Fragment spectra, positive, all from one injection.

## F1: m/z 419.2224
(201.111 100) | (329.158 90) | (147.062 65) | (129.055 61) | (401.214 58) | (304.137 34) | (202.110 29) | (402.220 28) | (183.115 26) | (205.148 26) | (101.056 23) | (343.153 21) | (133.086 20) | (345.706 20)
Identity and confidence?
C22H29F2N4O2+ fits the precursor and fragments; [M+H]+ of C22H28F2N4O2. Structure not assigned. tR 246 s.
Fragment ions: 129.055 = C4H6FN4+; 183.115 = C14H15+; 201.111 = C11H15F2O+; 329.158 = C18H19F2N4+ (loss of C4H10O2); 401.214 = C22H27F2N4O+ (loss of H2O)

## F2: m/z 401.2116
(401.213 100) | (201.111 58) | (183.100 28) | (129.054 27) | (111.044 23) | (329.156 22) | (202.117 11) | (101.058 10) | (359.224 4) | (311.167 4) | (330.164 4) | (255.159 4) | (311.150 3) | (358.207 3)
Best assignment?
The ion is C20H33O8+. Likely class: Carboxylic acids and derivatives. (p = 1.00). tR 304 s.
Fragment ions: 101.058 = C5H9O2+; 111.044 = C6H7O2+; 129.054 = C6H9O3+; 183.100 = C10H15O3+; 201.111 = C10H17O4+; 255.159 = C14H23O4+; 311.150 = C16H23O6+ (loss of C4H10O2); 329.156 = C16H25O7+ (loss of C4H8O); 401.213 = precursor

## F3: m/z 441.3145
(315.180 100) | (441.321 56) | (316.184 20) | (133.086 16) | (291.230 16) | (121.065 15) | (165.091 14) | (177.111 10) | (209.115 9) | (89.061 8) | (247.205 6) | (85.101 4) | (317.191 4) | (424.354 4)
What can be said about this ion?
C25H45O6+; most likely C25H44O6 as [M+H]+. No structure assigned. Likely class: Benzene and substituted derivatives. (p = 0.92). tR 391 s.
Candidates for C25H44O6 [M+H]+, with the chance of each: CCCCCCC(C)(C)c1ccc(OCCOCCOCCOCCOCCO)cc1 34%; CCCCCCCCCc1ccc(OCCOCCOCCOCCOCCO)cc1 18%; none of these 48%
Fragment ions: 85.101 = C6H13+; 121.065 = C8H9O+; 165.091 = C10H13O2+; 209.115 = C12H17O3+; 247.205 = C17H27O+; 291.230 = C19H31O2+; 315.180 = C16H27O6+; 441.321 = precursor

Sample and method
Source: Homo sapiens
Instrument: maXis
Study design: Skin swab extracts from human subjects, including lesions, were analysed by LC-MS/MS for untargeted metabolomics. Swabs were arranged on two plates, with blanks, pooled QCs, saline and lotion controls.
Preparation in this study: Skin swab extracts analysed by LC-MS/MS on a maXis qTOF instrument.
Material: skin swab extract
Project: skin swabs
Accession: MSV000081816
